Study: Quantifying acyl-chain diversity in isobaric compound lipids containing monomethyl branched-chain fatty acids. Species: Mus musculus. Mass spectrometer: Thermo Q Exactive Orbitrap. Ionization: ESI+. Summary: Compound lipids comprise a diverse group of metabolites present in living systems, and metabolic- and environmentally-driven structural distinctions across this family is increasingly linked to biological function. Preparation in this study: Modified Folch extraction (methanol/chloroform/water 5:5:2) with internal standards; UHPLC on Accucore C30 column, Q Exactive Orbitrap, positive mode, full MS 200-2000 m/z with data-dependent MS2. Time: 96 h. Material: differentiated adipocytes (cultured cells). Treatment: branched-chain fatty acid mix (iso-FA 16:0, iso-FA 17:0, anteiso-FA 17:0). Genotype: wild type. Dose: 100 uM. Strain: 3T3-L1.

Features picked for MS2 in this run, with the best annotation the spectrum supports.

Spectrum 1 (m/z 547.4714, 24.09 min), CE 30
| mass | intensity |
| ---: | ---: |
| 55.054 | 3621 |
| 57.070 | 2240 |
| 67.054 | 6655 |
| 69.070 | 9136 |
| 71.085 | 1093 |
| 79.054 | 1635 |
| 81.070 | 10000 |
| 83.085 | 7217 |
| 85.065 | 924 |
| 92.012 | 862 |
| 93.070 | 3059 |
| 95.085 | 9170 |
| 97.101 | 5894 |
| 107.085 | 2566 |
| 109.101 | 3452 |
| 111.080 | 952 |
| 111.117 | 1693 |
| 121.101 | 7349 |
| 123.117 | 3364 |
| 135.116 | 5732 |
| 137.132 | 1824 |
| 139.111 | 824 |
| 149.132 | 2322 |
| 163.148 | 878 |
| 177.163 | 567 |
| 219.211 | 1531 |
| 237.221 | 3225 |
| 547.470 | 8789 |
The ion is C35H63O4+. Likely class: Glycerolipids. Estimated probability 0.99.

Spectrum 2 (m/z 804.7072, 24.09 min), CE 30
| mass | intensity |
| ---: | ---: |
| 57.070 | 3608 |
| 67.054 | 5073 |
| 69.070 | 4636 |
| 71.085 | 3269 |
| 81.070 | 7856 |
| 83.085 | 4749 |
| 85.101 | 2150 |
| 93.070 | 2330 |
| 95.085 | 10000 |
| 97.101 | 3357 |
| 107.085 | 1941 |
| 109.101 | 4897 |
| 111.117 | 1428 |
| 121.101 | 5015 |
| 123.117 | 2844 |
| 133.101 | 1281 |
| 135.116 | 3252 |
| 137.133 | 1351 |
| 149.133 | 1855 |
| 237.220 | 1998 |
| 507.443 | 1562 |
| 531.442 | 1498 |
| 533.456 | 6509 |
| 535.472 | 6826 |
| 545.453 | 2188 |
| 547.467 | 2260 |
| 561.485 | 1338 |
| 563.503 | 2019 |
Level 3: TG 47:3 | C50H90O6 | [M+NH4]+.

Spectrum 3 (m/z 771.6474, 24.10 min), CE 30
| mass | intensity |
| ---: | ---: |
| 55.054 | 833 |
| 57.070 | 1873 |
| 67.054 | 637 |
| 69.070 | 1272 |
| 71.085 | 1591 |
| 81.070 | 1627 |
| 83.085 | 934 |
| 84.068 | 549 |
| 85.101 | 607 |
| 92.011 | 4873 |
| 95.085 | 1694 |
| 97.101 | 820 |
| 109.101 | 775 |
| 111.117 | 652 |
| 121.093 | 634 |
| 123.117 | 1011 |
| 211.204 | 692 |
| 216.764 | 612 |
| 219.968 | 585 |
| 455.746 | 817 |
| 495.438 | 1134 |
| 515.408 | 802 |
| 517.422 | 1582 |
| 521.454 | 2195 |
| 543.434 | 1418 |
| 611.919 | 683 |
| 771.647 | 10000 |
Ion formula probably C47H88NaO6+.

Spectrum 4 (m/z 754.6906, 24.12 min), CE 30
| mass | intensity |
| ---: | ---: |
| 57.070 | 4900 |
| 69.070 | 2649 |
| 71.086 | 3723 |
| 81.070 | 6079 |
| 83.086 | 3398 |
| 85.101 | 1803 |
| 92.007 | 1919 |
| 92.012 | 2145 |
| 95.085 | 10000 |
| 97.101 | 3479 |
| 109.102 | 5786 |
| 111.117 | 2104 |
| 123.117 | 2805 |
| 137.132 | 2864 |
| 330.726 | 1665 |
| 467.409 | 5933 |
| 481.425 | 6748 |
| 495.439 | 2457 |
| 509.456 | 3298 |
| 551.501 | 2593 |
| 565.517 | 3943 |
Peaks explained: 481.425 C30H57O4+, 95.085 C7H11+. Lipid: TG 43:0 (C46H88O6, [M+NH4]+).

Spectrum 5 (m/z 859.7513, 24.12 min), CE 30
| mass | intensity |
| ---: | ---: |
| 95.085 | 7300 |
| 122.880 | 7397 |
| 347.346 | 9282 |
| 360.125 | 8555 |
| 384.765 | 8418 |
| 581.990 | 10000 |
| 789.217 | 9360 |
Unassigned.
